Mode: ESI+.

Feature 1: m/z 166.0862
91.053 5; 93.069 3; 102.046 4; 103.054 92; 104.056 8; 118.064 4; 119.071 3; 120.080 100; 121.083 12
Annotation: Composition C9H12NO2+; not identified further. Class: Carboxylic acids and derivatives. Confidence 1.00. Retention time: 30 s.
Annotated peaks: 120.080: C8H10N+ loss of CH2O2; 103.054: C8H7+ loss of CH5NO2; 91.053: C7H7+ loss of C2H5NO2

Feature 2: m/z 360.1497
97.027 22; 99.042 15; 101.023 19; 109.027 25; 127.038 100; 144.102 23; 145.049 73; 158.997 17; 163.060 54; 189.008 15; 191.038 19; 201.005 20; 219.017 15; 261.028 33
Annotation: Composition C12H26NO11+; not identified further. Confidence 0.99. Retention time: 48 s.
Annotated peaks: 163.060: C6H11O5+ loss of C6H15NO6; 145.049: C6H9O4+; 127.038: C6H7O3+; 109.027: C6H5O2+; 101.023: C4H5O3+; 97.027: C5H5O2+

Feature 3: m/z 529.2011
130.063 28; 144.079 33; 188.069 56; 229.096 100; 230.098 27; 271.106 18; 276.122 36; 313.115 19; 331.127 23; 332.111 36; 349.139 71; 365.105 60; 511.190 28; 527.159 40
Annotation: C23H33N2O12+; most likely C23H32N2O12 as [M+H]+. No structure assigned. Confidence 0.96. Retention time: 49 s.
Annotated peaks: 511.190: C23H31N2O11+ loss of H2O; 365.105: C14H21O11+ loss of C9H12N2O; 349.139: C17H21N2O6+ loss of C6H12O6; 332.111: C17H18NO6+ loss of C6H15NO6; 331.127: C17H19N2O5+ loss of C6H14O7; 313.115: C14H19NO7+•; 276.122: C15H18NO4+; 271.106: C15H15N2O3+; 229.096: C13H13N2O2+; 188.069: C11H10NO2+; 144.079: C10H10N+

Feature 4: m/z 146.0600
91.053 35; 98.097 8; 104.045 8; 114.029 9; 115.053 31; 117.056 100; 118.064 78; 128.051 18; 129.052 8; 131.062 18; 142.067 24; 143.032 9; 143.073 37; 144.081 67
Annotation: Composition C9H8NO+; not identified further. Class: Indoles and derivatives. Possibly formed in the source. Confidence 1.00. Retention time: 52 s.
Annotated peaks: 118.064: C8H8N+ loss of CO; 117.056: C8H7N+•; 91.053: C7H7+ loss of C2HNO

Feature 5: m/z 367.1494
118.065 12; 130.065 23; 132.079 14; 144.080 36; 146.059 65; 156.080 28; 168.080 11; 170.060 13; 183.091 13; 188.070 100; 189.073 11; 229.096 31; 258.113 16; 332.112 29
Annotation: C17H22N2O7, seen as [M+H]+. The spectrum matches 1-beta-D-Glucopyranosyl-L-tryptophan, NC(Cc1cn(C2OC(CO)C(O)C(O)C2O)c2ccccc12)C(=O)O (MSI level 2). A positional isomer or stereoisomer could give the same spectrum. (Nucleosides, nucleotides, and analogues > Nucleoside and nucleotide analogues). Retention time: 54 s.
Annotated peaks: 332.112: C17H18NO6+ loss of H2O + NH3; 258.113: C15H16NO3+ loss of C2H7NO4; 229.096: C13H13N2O2+ loss of C4H10O5; 188.070: C11H10NO2+ loss of C6H13NO5; 183.091: C12H11N2+ loss of C5H12O7; 170.060: C11H8NO+ loss of C6H15NO6; 168.080: C12H10N+ loss of C5H13NO7; 156.080: C11H10N+; 146.059: C9H8NO+; 144.080: C10H10N+; 132.079: C9H10N+; 130.065: C9H8N+ indolylmethyl (quinolinium); 118.065: C8H8N+

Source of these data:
Study organism: Mus musculus
MS platform: maXis
Preparation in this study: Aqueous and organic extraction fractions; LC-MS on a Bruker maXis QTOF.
Material: chow diet
Extract: aqueous
Study: Mouse dataset
